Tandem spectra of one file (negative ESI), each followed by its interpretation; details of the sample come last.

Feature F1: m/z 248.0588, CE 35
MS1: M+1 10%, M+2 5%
84.0452 13 C4H6NO- (loss of C5H8O4S)
119.0169 100 C4H7O2S- (loss of C5H7NO3)
128.0350 29 C5H6NO3- (loss of C4H8O2S)
162.0224 28 C5H8NO3S- (loss of C4H6O2)
Which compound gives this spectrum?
Composition C9H14NO5S-; not identified further. Class: Carboxylic acids and derivatives. RT 4.8 min.

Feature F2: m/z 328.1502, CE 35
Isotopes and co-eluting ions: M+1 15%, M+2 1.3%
74.0245 56 C2H4NO2-
82.0296 6 C4H4NO-
86.0245 6 C3H4NO2-
104.0350 42 C3H6NO3-
107.0249 3
112.0401 6 C5H6NO2-
126.0922 6 C7H12NO-
127.0509 37 C5H7N2O2-
128.0352 6 C5H6NO3-
141.0664 16 C6H9N2O2- (loss of C8H13NO4)
151.8336 3
153.1034 8 C8H13N2O- (loss of C6H9NO5)
165.1029 7 C9H13N2O- (loss of C5H9NO5)
179.1186 12 C10H15N2O- (loss of C4H7NO5)
180.1024 14 C10H14NO2- (loss of C4H8N2O4)
183.1130 6 C9H15N2O2- (loss of C5H7NO4)
195.0767 7 C9H11N2O3- (loss of C5H11NO3)
197.1294 13 C10H17N2O2- (loss of C4H5NO4)
222.1245 3
223.1080 100 C11H15N2O3- (loss of C3H7NO3)
223.1443 7 C12H19N2O2- (loss of C2H3NO4)
224.1110 10
236.1389 15 C12H18N3O2- (loss of C2H4O4)
237.1438 3
241.1189 22 C11H17N2O4- (loss of C3H5NO2)
242.1212 4
254.1500 47 C12H20N3O3- (loss of C2H2O3)
255.1536 7
266.1501 76 C13H20N3O3- (loss of CH2O3)
267.1533 10
284.1613 11 C13H22N3O4- (loss of CO2)
285.1646 3
298.1399 64 C13H20N3O5- (loss of CH2O)
299.1427 7
328.1500 10 C14H22N3O6- (precursor)
Annotation?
Ion C14H22N3O6-, likely [M-H]- of C14H23N3O6; structure open. RT 4.8 min.

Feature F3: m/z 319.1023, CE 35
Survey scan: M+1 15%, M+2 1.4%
59.0136 48 C2H3O2-
71.0136 29 C3H3O2-
72.9928 48 C2HO3-
73.0292 10 C3H5O2-
75.0085 26 C2H3O3-
81.0708 4
85.0292 36 C4H5O2-
87.0085 22 C3H3O3-
89.0241 28 C3H5O3-
95.0134 5 C5H3O2-
99.0085 9 C4H3O3-
99.0810 5 C6H11O-
101.0240 18 C4H5O3-
103.0032 39 C3H3O4-
113.0241 100 C5H5O3-
114.0274 4
115.0034 5 C4H3O4-
117.0192 7 C4H5O4-
129.0191 3
131.0346 20 C5H7O4- (loss of C8H12O5)
133.0138 12 C4H5O5- (loss of C9H14O4)
143.0711 8 C7H11O3- (loss of C6H8O6)
157.0139 7 C6H5O5- (loss of C7H14O4)
163.0244 6 C5H7O6- (loss of C8H12O3)
175.0236 13 C6H7O6- (loss of C7H12O3)
193.0345 22 C6H9O7- (loss of C7H10O2)
319.1021 35 C13H19O9- (precursor)
What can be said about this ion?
Ion C13H19O9-, likely [M-H]- of C13H20O9; structure open. RT 4.8 min.

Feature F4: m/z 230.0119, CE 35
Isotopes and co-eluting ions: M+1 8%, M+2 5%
79.9571 4
96.9597 9 HO4S- (loss of C8H7NO)
107.0499 8 C7H7O- (loss of CHNO4S)
108.0451 25 C6H6NO- (loss of C2H2O4S)
150.0556 100 C8H8NO2- (loss of SO3)
151.0590 8
187.0063 8 C7H7O4S- (loss of HNCO)
230.0120 22 C8H8NO5S- (precursor)
Annotation?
Ion C8H8NO5S-, likely [M-H]- of C8H9NO5S; structure open. RT 4.7 min.
Possible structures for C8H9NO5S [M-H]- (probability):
  (3-acetamidophenyl) hydrogen sulfate, CC(=O)Nc1cccc(OS(=O)(=O)O)c1 (0.10)
  Captan SO3, O=C1N=C(OS(=O)(=O)O)C2CC=CCC12 (0.06)
  NC(=O)Cc1cccc(OS(=O)(=O)O)c1 (in silico) (0.05)
  something else (0.79)

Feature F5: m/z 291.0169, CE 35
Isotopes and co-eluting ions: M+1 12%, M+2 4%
79.9570 16
135.0448 14 C8H7O2- (loss of C2H4O6S)
138.0231 4
151.0396 4 C8H7O3- (loss of C2H4O5S)
152.0474 40 C8H8O3-•
167.0708 64 C9H11O3- (loss of CO5S)
168.0742 5
196.0369 9
211.0605 100 C10H11O5- (loss of SO3)
212.0635 9
275.9943 4
291.0171 30 C10H11O8S- (precursor)
Which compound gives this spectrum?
Ion C10H11O8S-, likely [M-H]- of C10H12O8S; structure open. Class: Phenylpropanoic acids. RT 4.8 min.
Possible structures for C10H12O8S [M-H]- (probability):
  3-[3-hydroxy-5-methoxy-4-(sulfooxy)phenyl]propanoic acid, COc1cc(CCC(=O)O)cc(O)c1OS(=O)(=O)O (0.06)
  COc1cc(CCC(=O)O)cc(OS(=O)(=O)O)c1O (in silico) (0.05)
  something else (0.89)

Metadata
Instrument: Thermo Orbitrap Exploris 480
Run type: pooled QC
Sample: material: Urine; chromatography: Reversed phase; ACQUITY UPLC HSS C18 (100 x 2.1mm,1.8um); sample source: Solvent Mixture
Dataset: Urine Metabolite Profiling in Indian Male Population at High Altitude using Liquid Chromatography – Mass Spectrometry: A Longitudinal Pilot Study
